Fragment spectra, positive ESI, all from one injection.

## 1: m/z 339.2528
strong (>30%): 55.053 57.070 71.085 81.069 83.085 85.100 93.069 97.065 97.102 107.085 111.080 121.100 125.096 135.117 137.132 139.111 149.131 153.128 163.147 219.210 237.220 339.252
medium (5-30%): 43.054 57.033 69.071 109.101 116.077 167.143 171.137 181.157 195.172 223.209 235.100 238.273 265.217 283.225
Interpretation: The ion is C20H35O4+. (p = 0.93). Retention time: 4.1 min.
Peak formulas, by exact mass: 43.054 = C3H7+; 55.053 = C4H7+; 57.033 = C3H5O+; 57.070 = C4H9+; 69.071 = C5H9+; 71.085 = C5H11+; 81.069 = C6H9+; 83.085 = C6H11+; 85.100 = C6H13+; 93.069 = C7H9+; 97.065 = C6H9O+; 97.102 = C7H13+; 107.085 = C8H11+; 109.101 = C8H13+; 111.080 = C7H11O+; 121.100 = C9H13+; 125.096 = C8H13O+; 135.117 = C10H15+; 137.132 = C10H17+; 139.111 = C9H15O+; 149.131 = C11H17+; 153.128 = C10H17O+; 163.147 = C12H19+; 167.143 = C11H19O+; 171.137 = C10H19O2+; 181.157 = C12H21O+; 195.172 = C13H23O+; 219.210 = C16H27+; 237.220 = C16H29O+; 265.217 = C17H29O2+; 283.225 = C17H31O3+; 339.252 = C20H35O4+ precursor

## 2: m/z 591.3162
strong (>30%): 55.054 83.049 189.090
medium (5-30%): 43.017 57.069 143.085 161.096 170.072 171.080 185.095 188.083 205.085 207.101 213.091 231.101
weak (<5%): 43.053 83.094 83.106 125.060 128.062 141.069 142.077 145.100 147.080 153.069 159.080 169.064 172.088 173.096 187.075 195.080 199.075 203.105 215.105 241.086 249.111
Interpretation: The ion is C32H47O10+. (p = 0.97). Retention time: 4.2 min.
Peak formulas, by exact mass: 43.017 = C2H3O+; 55.054 = C4H7+; 57.069 = C4H9+; 83.049 = C5H7O+; 143.085 = C11H11+; 147.080 = C10H11O+; 161.096 = C11H13O+; 169.064 = C12H9O+; 171.080 = C12H11O+; 185.095 = C13H13O+; 189.090 = C12H13O2+; 199.075 = C13H11O2+; 205.085 = C12H13O3+; 207.101 = C12H15O3+; 213.091 = C14H13O2+; 215.105 = C14H15O2+; 231.101 = C14H15O3+

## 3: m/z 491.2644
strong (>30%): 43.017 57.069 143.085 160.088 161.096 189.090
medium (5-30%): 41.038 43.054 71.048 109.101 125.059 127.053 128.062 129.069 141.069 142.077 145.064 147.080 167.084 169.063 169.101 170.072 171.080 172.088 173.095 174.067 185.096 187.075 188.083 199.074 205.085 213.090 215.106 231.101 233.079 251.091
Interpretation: The ion is C27H39O8+. (p = 0.93). Retention time: 4.3 min.
Peak formulas, by exact mass: 41.038 = C3H5+; 43.017 = C2H3O+; 43.054 = C3H7+; 57.069 = C4H9+; 71.048 = C4H7O+; 109.101 = C8H13+; 125.059 = C7H9O2+; 127.053 = C10H7+; 128.062 = C10H8+•; 129.069 = C10H9+; 141.069 = C11H9+; 143.085 = C11H11+; 145.064 = C10H9O+; 147.080 = C10H11O+; 160.088 = C11H12O+•; 161.096 = C11H13O+; 167.084 = C13H11+; 169.063 = C12H9O+; 169.101 = C13H13+; 170.072 = C12H10O+•; 171.080 = C12H11O+; 173.095 = C12H13O+; 185.096 = C13H13O+; 187.075 = C12H11O2+; 189.090 = C12H13O2+; 199.074 = C13H11O2+; 205.085 = C12H13O3+; 213.090 = C14H13O2+; 215.106 = C14H15O2+; 231.101 = C14H15O3+; 233.079 = C13H13O4+; 251.091 = C13H15O5+

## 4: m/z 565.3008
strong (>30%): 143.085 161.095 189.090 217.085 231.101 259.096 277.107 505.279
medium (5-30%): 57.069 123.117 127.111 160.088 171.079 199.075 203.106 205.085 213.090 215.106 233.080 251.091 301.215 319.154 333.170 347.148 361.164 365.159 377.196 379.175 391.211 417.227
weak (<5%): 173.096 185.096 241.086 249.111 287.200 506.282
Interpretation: C30H45O10+; most likely C30H44O10 as [M+H]+. No structure assigned. (p = 0.97). Retention time: 4.5 min.
Peak formulas, by exact mass: 57.069 = C4H9+; 123.117 = C9H15+; 127.111 = C8H15O+; 143.085 = C11H11+; 161.095 = C11H13O+; 171.079 = C12H11O+; 173.096 = C12H13O+; 185.096 = C13H13O+; 189.090 = C12H13O2+; 199.075 = C13H11O2+; 203.106 = C13H15O2+; 205.085 = C12H13O3+; 213.090 = C14H13O2+; 215.106 = C14H15O2+; 217.085 = C13H13O3+; 231.101 = C14H15O3+; 233.080 = C13H13O4+; 241.086 = C15H13O3+; 249.111 = C14H17O4+; 251.091 = C13H15O5+; 259.096 = C15H15O4+; 277.107 = C15H17O5+; 287.200 = C19H27O2+; 301.215 = C20H29O2+; 319.154 = C18H23O5+; 333.170 = C19H25O5+; 347.148 = C19H23O6+; 361.164 = C20H25O6+; 365.159 = C19H25O7+; 377.196 = C21H29O6+; 379.175 = C20H27O7+; 391.211 = C22H31O6+; 417.227 = C24H33O6+; 505.279 = C28H41O8+

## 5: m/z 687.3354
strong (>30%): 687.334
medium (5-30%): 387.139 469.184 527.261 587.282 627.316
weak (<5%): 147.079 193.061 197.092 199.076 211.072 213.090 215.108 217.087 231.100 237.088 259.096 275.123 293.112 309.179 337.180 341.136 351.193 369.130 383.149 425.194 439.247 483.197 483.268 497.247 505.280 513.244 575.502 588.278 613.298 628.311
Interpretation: C35H52NaO12+; most likely C35H52O12 as [M+Na]+. No structure assigned. Likely class: Carboxylic acids and derivatives. (p = 0.93). Retention time: 4.6 min.
Ranked candidates for C35H52O12 [M+Na]+: CC=C(C)C(=O)OC1C(C)=C2C(C1OC(=O)CCCCCCC)C(C)(OC(C)=O)CC(OC(=O)C(C)CC)C1(O)C2OC(=O)C1(C)O (21%); CC=C(C)C(=O)OC1C(C)=C2C(C1OC(=O)CCCC(C)CC)C(C)(OC(C)=O)CC(OC(=O)C(C)CC)C1(O)C2OC(=O)C1(C)O (7%); CC=C(C)C(=O)OC1C(C)=C2C(C1OC(=O)CCCCC(C)C)C(C)(OC(C)=O)CC(OC(=O)C(C)CC)C1(O)C2OC(=O)C1(C)O (3%); not listed (69%)
Peak formulas, by exact mass: 147.079 = C8H12NaO+; 193.061 = C12H10NaO+; 197.092 = C12H14NaO+; 199.076 = C13H11O2+; 211.072 = C12H12NaO2+; 213.090 = C14H13O2+; 231.100 = C14H15O3+; 237.088 = C14H14NaO2+; 259.096 = C15H15O4+; 275.123 = C14H20NaO4+; 309.179 = C19H26NaO2+; 337.180 = C22H25O3+; 387.139 = C19H24NaO7+; 469.184 = C24H30NaO8+; 483.197 = C25H32NaO8+; 483.268 = C27H40NaO6+; 497.247 = C27H38NaO7+; 505.280 = C28H41O8+; 687.334 = C35H52NaO12+ precursor

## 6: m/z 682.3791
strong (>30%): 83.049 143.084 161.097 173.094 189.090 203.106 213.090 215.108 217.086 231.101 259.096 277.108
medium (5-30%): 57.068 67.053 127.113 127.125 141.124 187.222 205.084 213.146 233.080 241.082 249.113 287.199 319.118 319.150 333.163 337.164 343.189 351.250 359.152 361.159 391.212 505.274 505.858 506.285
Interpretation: C35H56NO12+; most likely C35H52O12 as [M+NH4]+. No structure assigned. Likely class: Carboxylic acids and derivatives. (p = 0.95). Retention time: 4.6 min.
Ranked candidates for C35H52O12 [M+NH4]+: CC=C(C)C(=O)OC1C(C)=C2C(C1OC(=O)CCCCCCC)C(C)(OC(C)=O)CC(OC(=O)C(C)CC)C1(O)C2OC(=O)C1(C)O (6%); CC=C(C)C(=O)OC1C(C)=C2C(C1OC(=O)CCCC(C)CC)C(C)(OC(C)=O)CC(OC(=O)C(C)CC)C1(O)C2OC(=O)C1(C)O (5%); not listed (89%)
Peak formulas, by exact mass: 67.053 = C5H7+; 83.049 = C5H7O+; 143.084 = C11H11+; 173.094 = C12H13O+; 189.090 = C12H13O2+; 203.106 = C13H15O2+; 205.084 = C12H13O3+; 213.090 = C14H13O2+; 217.086 = C13H13O3+; 231.101 = C14H15O3+; 233.080 = C13H13O4+; 249.113 = C14H17O4+; 259.096 = C15H15O4+; 277.108 = C15H17O5+; 287.199 = C19H27O2+; 319.118 = C17H19O6+; 333.163 = C26H21+; 337.164 = C18H25O6+; 343.189 = C21H27O4+; 351.250 = C21H35O4+; 359.152 = C13H27O11+; 361.159 = C27H21O+; 391.212 = C22H31O6+; 505.274 = C28H41O8+; 506.285 = C28H42O8+•

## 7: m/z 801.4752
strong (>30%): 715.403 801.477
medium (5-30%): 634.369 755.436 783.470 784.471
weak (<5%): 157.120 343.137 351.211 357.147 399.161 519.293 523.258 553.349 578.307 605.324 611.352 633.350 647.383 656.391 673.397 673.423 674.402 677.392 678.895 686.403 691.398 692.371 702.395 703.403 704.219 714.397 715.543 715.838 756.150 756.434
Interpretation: No annotation. Retention time: 4.7 min.

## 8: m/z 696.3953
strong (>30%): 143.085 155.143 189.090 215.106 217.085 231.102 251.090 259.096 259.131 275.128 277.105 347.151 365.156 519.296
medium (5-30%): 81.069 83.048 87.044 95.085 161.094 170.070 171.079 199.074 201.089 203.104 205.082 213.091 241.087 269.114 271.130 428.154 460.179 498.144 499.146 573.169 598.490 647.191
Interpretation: The ion is C36H58NO12+. Likely class: Carboxylic acids and derivatives. (p = 0.93). Retention time: 4.9 min.
Peak formulas, by exact mass: 81.069 = C6H9+; 83.048 = C5H7O+; 87.044 = C4H7O2+; 95.085 = C7H11+; 143.085 = C11H11+; 155.143 = C10H19O+; 161.094 = C11H13O+; 171.079 = C12H11O+; 189.090 = C12H13O2+; 199.074 = C13H11O2+; 201.089 = C13H13O2+; 213.091 = C14H13O2+; 215.106 = C14H15O2+; 217.085 = C13H13O3+; 231.102 = C14H15O3+; 241.087 = C15H13O3+; 251.090 = C13H15O5+; 259.096 = C15H15O4+; 259.131 = C16H19O3+; 271.130 = C17H19O3+; 275.128 = C16H19O4+; 277.105 = C15H17O5+; 347.151 = C22H21NO3+•; 365.156 = C19H25O7+; 428.154 = C19H26NO10+; 460.179 = C20H30NO11+; 519.296 = C29H43O8+

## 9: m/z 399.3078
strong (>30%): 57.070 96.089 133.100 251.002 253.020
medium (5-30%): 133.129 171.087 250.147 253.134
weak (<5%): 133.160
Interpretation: Unassigned. Retention time: 5.0 min.

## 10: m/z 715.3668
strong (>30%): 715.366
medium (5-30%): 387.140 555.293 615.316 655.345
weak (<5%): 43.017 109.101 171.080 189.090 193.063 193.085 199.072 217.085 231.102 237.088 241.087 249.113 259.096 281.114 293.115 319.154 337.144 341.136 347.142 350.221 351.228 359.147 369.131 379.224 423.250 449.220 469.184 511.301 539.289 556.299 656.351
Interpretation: C37H56NaO12+; most likely C37H56O12 as [M+Na]+. No structure assigned. Likely class: Carboxylic acids and derivatives. (p = 0.96). Retention time: 5.1 min.
Peak formulas, by exact mass: 43.017 = C2H3O+; 109.101 = C8H13+; 171.080 = C12H11O+; 189.090 = C12H13O2+; 193.063 = C12H10NaO+; 193.085 = C11H13O3+; 217.085 = C13H13O3+; 231.102 = C14H15O3+; 237.088 = C14H14NaO2+; 241.087 = C15H13O3+; 249.113 = C14H17O4+; 259.096 = C15H15O4+; 319.154 = C18H23O5+; 351.228 = C22H32NaO2+; 469.184 = C24H30NaO8+; 715.366 = C37H56NaO12+ precursor

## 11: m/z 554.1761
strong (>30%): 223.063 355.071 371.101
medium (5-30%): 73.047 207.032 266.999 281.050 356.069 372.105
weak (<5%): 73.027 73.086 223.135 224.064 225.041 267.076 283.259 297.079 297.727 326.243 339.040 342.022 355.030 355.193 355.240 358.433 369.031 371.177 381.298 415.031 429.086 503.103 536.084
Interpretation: No confident match or formula. Retention time: 5.4 min.

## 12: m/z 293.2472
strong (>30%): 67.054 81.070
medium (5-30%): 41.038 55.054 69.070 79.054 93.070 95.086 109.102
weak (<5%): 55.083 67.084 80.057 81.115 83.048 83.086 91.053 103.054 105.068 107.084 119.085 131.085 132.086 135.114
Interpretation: The ion is C19H33O2+. Likely class: Fatty Acyls. (p = 1.00). Retention time: 5.5 min.
Peak formulas, by exact mass: 41.038 = C3H5+; 55.054 = C4H7+; 67.054 = C5H7+; 69.070 = C5H9+; 79.054 = C6H7+; 81.070 = C6H9+; 93.070 = C7H9+; 95.086 = C7H11+; 109.102 = C8H13+

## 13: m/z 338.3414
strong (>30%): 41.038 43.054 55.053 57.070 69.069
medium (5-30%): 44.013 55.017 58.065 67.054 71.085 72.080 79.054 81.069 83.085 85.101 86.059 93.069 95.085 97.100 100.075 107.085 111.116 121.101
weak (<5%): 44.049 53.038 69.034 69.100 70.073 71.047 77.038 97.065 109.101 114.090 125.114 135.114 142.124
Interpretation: The ion is C22H44NO+. Likely class: Fatty Acyls. (p = 1.00). Retention time: 6.0 min.
Peak formulas, by exact mass: 41.038 = C3H5+; 43.054 = C3H7+; 44.013 = CH2NO+; 44.049 = C2H6N+; 55.017 = C3H3O+; 55.053 = C4H7+; 57.070 = C4H9+; 58.065 = C3H8N+; 67.054 = C5H7+; 69.069 = C5H9+; 71.085 = C5H11+; 72.080 = C4H10N+; 79.054 = C6H7+; 81.069 = C6H9+; 83.085 = C6H11+; 85.101 = C6H13+; 86.059 = C4H8NO+; 93.069 = C7H9+; 95.085 = C7H11+; 97.065 = C6H9O+; 97.100 = C7H13+; 100.075 = C5H10NO+; 107.085 = C8H11+; 111.116 = C8H15+; 121.101 = C9H13+

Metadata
Organism or sample type: Thapsia garganica
Preparation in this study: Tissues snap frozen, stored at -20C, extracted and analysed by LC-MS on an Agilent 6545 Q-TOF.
Data set: Thapsia Chemical Defense
Keywords: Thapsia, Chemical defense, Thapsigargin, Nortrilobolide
